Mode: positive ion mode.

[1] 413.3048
msms = [(95.0860, 607, "C7H11+"), (141.0912, 287, "C8H13O2+"), (147.1171, 196, "C11H15+"), (211.1481, 310, "C16H19+"), (253.1948, 503, "C19H25+"), (255.2114, 215, "C19H27+"), (270.1978, 199, "C19H26O+•"), (271.2058, 207, "C19H27O+"), (395.2948, 999, "C27H39O2+ (H2O lost)"), (413.3055, 622, "C27H41O3+ precursor")]
ID: Ion formula C27H41O3+; adduct and structure open. Class: Steroids and steroid derivatives. Estimated probability 1.00. RT 274 s.

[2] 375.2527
msms = [(171.1169, 146, "C13H15+"), (213.1276, 159, "C15H17O+"), (231.1382, 153, "C15H19O2+"), (239.1432, 159), (257.1537, 320, "C17H21O2+"), (303.2108, 134, "C23H27+ (H8O4 lost)"), (321.2213, 631, "C23H29O+ (3 H2O lost)"), (339.2319, 999, "C23H31O2+ (2 H2O lost)"), (357.2419, 517, "C23H33O3+ (H2O lost)"), (375.2531, 170, "C23H35O4+ precursor")]
ID: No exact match. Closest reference: a known compound, CC(C=CC(=O)O)C1CCC2C3C(O)C(O)C4CC(O)CCC4(C)C3CCC12C ([M+H-H2O]+ 389.2686), shifted by -14.0157 (-CH2). That gives C23H35O4+. The formula is firmer than the structure. RT 276 s.

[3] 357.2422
msms = [(95.0861, 117, "C7H11+"), (171.1168, 116, "C13H15+"), (211.1481, 102, "C16H19+"), (213.1273, 162, "C15H17O+"), (229.1587, 174, "C16H21O+"), (275.1626, 127), (303.2112, 110, "C23H27+ (3 H2O lost)"), (321.2213, 464, "C23H29O+ (2 H2O lost)"), (339.2319, 999, "C23H31O2+ (H2O lost)"), (357.2418, 770, "C23H33O3+ precursor")]
ID: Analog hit: Dehydrocholic acid | CC(CCC(=O)O)C1CCC2C3C(=O)CC4CC(=O)CCC4(C)C3CC(=O)C12C | [M+H-H2O]+ | delta -27.9949 | -CO. That gives C23H33O3+. The link is tentative. May be an in-source fragment of scan 2. RT 276 s.

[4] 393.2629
msms = [(171.1170, 166, "C13H15+"), (213.1276, 212, "C15H17O+"), (231.1386, 177, "C15H19O2+"), (239.1434, 217), (257.1532, 414), (303.2107, 174), (321.2214, 730, "C23H29O+ (H8O4 lost)"), (339.2320, 999, "C23H31O2+ (3 H2O lost)"), (357.2416, 497), (375.2531, 588, "C23H35O4+ (H2O lost)")]
ID: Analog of 3a-7,12-diketo-cholanic-acid (CC(CCC(=O)O)C1CCC2C3C(=O)CC4CC(O)CCC4(C)C3CC(=O)C12C); mass difference -12.0000, -C. Formula C23H36O5, [M+H]+. The link is tentative. RT 276 s.

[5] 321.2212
msms = [(95.0861, 125, "C7H11+"), (169.1014, 484, "C13H13+"), (185.1334, 121, "C14H17+"), (195.1168, 278, "C15H15+"), (213.1277, 999, "C15H17O+"), (227.1433, 135, "C16H19O+ (C7H10 lost)"), (239.1432, 382, "C17H19O+ (C6H10 lost)"), (277.1953, 653, "C21H25+ (C2H4O lost)"), (303.2110, 343, "C23H27+ (H2O lost)"), (321.2214, 987, "C23H29O+ precursor")]
ID: Best ion formula, uncertain: C23H29O+. Estimated probability 0.75. RT 277 s.

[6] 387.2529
msms = [(81.0708, 169), (95.0864, 123, "C7H11+"), (145.1019, 134, "C11H13+"), (157.1018, 140, "C12H13+"), (209.1326, 245, "C16H17+"), (243.1388, 140, "C16H19O2+"), (333.2213, 501, "C24H29O+ (3 H2O lost)"), (351.2320, 999, "C24H31O2+ (2 H2O lost)"), (369.2425, 902, "C24H33O3+ (H2O lost)"), (387.2533, 848, "C24H35O4+ precursor")]
ID: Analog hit: 3alpha,6beta,7beta,12alpha-Tetrahydroxy-5beta-cholan-24-oic Acid | CC(CCC(=O)O)C1CCC2C3C(O)C(O)C4CC(O)CCC4(C)C3CC(O)C12C | [M+H-2H2O]+ | delta -2.0157 | -H2. Ion formula C24H35O4+. Treat the relationship as a lead only. RT 277 s.

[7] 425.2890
msms = [(145.1011, 107, "C11H13+"), (157.1011, 98, "C12H13+"), (159.1167, 114, "C12H15+"), (225.1645, 86, "C17H21+"), (227.1797, 445, "C17H23+"), (317.2246, 87), (335.2366, 223, "C24H31O+ (H10O5 lost)"), (353.2478, 999, "C24H33O2+ (H8O4 lost)"), (371.2584, 742, "C24H35O3+ (3 H2O lost)"), (389.2708, 176)]
ID: Likely formula C24H40O6 ([M+H]+, ion C24H41O6+). Class: Steroids and steroid derivatives. Estimated probability 0.96. RT 283 s.
Structure candidates for C24H40O6 [M+H]+, most likely first: 0.17 CC(CCC(=O)O)C1CCC2C3C(O)C(O)C4CC(O)CCC4(C)C3CC(O)C12C | 0.12 CC(CCC(=O)O)C1(O)CCC2C3C(O)CC4CC(O)CCC4(C)C3CC(O)C21C | 0.08 CC(CCC(=O)O)C1C(O)CC2C3C(O)CC4CC(O)CCC4(C)C3CC(O)C21C | 0.08 1beta-Hydroxycholic acid, CC(CCC(=O)O)C1CCC2C3C(O)CC4CC(O)CC(O)C4(C)C3CC(O)C12C | 0.55 other

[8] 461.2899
msms = [(145.1011, 132, "C11H13+"), (147.1168, 137, "C11H15+"), (155.0707, 296, "C8H11O3+"), (159.1170, 365, "C12H15+"), (253.1952, 999, "C19H25+"), (271.2053, 147, "C19H27O+"), (407.2580, 420, "C27H35O3+ (3 H2O lost)"), (425.2682, 463, "C27H37O4+ (2 H2O lost)"), (443.2792, 657, "C27H39O5+ (H2O lost)"), (461.2935, 400, "C27H41O6+ precursor")]
ID: Ion formula C27H41O6+; adduct and structure open. Class: Steroids and steroid derivatives. Estimated probability 0.99. RT 285 s.

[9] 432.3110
msms = [(147.1170, 116, "C11H15+"), (159.1170, 336, "C12H15+"), (161.1328, 147, "C12H17+"), (173.1328, 115, "C13H17+"), (175.1482, 117, "C13H19+"), (319.2426, 143, "C24H31+"), (337.2532, 317, "C24H33O+ (C2H9NO3 lost)"), (355.2634, 999, "C24H35O2+ (C2H7NO2 lost)"), (373.2754, 142, "C24H37O3+ (C2H5NO lost)"), (432.3145, 134, "C26H42NO4+ precursor")]
ID: Ion formula C26H42NO4+; adduct and structure open. Class: Steroids and steroid derivatives. Estimated probability 0.97. RT 285 s.

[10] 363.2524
msms = [(145.1015, 115, "C11H13+"), (147.1172, 69, "C11H15+"), (159.1171, 133, "C12H15+"), (171.1172, 60, "C13H15+"), (253.1953, 698, "C19H25+"), (271.2059, 84, "C19H27O+ (C3H8O3 lost)"), (281.2272, 69, "C21H29+ (CH6O4 lost)"), (309.2204, 74), (327.2321, 999, "C22H31O2+ (2 H2O lost)"), (345.2426, 238, "C22H33O3+ (H2O lost)")]
ID: Likely formula C22H34O4 ([M+H]+, ion C22H35O4+). Estimated probability 0.84. RT 287 s.
Structure candidates, most likely first: 0.12 Dinorhyocholic acid, CC(C(=O)O)C1CCC2C3C(O)C(O)C4CC(O)CCC4(C)C3CCC12C as [M+H-H2O]+ | 0.09 CC1C(=O)OC2CC3C4CCC5CC(O)C(O)CC5(C)C4CCC3(C)C21 as [M+H]+ | 0.08 CC(C(=O)O)C1CCC2C3CCC4CC(O)CCC4(C)C3C(=O)CC12C as [M+H]+ | 0.07 Dinoravicholic acid, CC(C(=O)O)C1C(O)CC2C3C(O)CC4CC(O)CCC4(C)C3CCC21C as [M+H-H2O]+ | 0.64 other

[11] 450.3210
msms = [(147.1171, 100, "C11H15+"), (159.1169, 205, "C12H15+"), (161.1326, 110, "C12H17+"), (173.1327, 90, "C13H17+"), (199.1481, 71, "C15H19+"), (213.1640, 70, "C16H21+"), (319.2418, 72, "C24H31+"), (337.2524, 191, "C24H33O+"), (355.2634, 999, "C24H35O2+ (C2H9NO3 lost)"), (373.2739, 303, "C24H37O3+ (C2H7NO2 lost)")]
ID: Ion formula C26H44NO5+; adduct and structure open. Class: Steroids and steroid derivatives. Estimated probability 0.97. RT 287 s.

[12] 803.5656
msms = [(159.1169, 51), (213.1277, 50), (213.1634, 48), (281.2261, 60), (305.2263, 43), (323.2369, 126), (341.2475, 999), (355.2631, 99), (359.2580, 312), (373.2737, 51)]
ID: Unknown. RT 291 s.

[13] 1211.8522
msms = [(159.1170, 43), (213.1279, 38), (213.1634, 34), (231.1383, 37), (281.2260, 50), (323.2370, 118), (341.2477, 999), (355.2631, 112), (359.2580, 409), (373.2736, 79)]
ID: Not annotated. RT 291 s.

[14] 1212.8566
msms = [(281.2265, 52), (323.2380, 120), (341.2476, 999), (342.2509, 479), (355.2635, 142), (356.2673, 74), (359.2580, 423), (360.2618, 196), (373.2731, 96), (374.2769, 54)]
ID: Unknown. RT 292 s.

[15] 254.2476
msms = [(79.0548, 23, "C6H7+"), (81.0705, 37, "C6H9+"), (83.0862, 32, "C6H11+"), (93.0705, 28, "C7H9+"), (95.0860, 55, "C7H11+"), (121.1016, 23), (213.0901, 33), (224.2376, 123, "C15H30N+ (CH2O lost)"), (236.2374, 125, "C16H30N+ (H2O lost)"), (254.2479, 999, "C16H32NO+ precursor")]
ID: Ion formula C16H32NO+; adduct and structure open. Estimated probability 0.99. RT 295 s.

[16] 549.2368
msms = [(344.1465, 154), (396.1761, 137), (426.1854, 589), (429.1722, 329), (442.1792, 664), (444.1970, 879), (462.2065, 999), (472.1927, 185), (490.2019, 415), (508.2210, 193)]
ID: No annotation. RT 296 s.

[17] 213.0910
msms = [(91.0549, 92, "C7H7+"), (103.0545, 47, "C8H7+"), (107.0496, 318, "C7H7O+"), (121.0286, 56, "C7H5O2+ (C7H8 lost)"), (135.0443, 926, "C8H7O2+ (C6H6 lost)"), (143.0850, 23), (157.1018, 24), (167.0859, 67, "C13H11+ (CH2O2 lost)"), (195.0805, 48, "C14H11O+ (H2O lost)"), (213.0912, 999, "C14H13O2+ precursor")]
ID: Ion formula C14H13O2+; adduct and structure open. Estimated probability 1.00. RT 298 s.

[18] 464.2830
msms = [(75.0270, 14), (85.0291, 16), (87.0269, 79, "C4H7S+"), (105.0373, 12), (133.0320, 478, "C5H9O2S+"), (314.2476, 55, "C21H32NO+"), (332.2587, 288, "C21H34NO2+"), (446.2700, 44), (446.3485, 13), (464.2832, 999, "C26H42NO4S+ precursor")]
ID: Best ion formula, uncertain: C26H42NO4S+. Estimated probability 0.75. RT 312 s.

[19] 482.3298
msms = [(75.0270, 904, "C3H7S+"), (92.0535, 155, "C3H10NS+"), (174.0948, 159, "C8H16NOS+"), (209.1325, 161, "C16H17+"), (213.1639, 121, "C16H21+"), (227.1790, 97, "C17H23+"), (319.2422, 224, "C24H31+"), (337.2526, 406, "C24H33O+"), (428.2984, 999, "C27H42NOS+ (3 H2O lost)"), (446.3091, 404, "C27H44NO2S+ (2 H2O lost)")]
ID: Likely formula C27H47NO4S ([M+H]+, ion C27H48NO4S+). Class: Steroids and steroid derivatives. Estimated probability 0.97. RT 314 s.
Structure candidates for C27H47NO4S [M+H]+, most likely first: 0.45 CSCCNC(=O)CCC(C)C1CCC2C3C(O)CC4CC(O)CCC4(C)C3CC(O)C12C | 0.14 CSCCNC(=O)CCC(C)C1CCC2C3C(O)C(O)C4CC(O)CCC4(C)C3CCC12C | 0.03 CSCCNC(=O)CCC(C)C1C(O)CC2C3C(O)CC4CC(O)CCC4(C)C3CCC21C (in silico) | 0.38 other

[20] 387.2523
msms = [(95.0862, 183, "C7H11+"), (145.1012, 139, "C11H13+"), (147.1170, 168, "C11H15+"), (157.1015, 126, "C12H13+"), (159.1169, 150, "C12H15+"), (163.1121, 123, "C11H15O+"), (175.1117, 345, "C12H15O+"), (335.2372, 265), (353.2475, 752), (371.2582, 999)]
ID: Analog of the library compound (CC(CCC(=O)O)C1CCC2C3CC(=O)C4CC(=O)CCC4(C)C3CCC12C); mass difference -2.0157, -H2. That gives C24H34O4 ([M+H]+). Suggests two fewer hydrogens (one more ring or double bond). The scaffold is a hypothesis. RT 314 s.

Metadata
Species: Mus musculus
MS platform: Q Exactive
Study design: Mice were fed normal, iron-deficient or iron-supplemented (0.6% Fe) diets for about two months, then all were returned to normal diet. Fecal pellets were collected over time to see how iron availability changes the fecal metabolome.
Extract: methanol-water (4:1)
Treatment: normal diet (control)
Diet phase: returned to normal diet
Material: feces
Time: day 75
Method: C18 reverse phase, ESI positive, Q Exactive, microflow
Health: healthy
Dataset: 09182020 Mouse diet study microflow
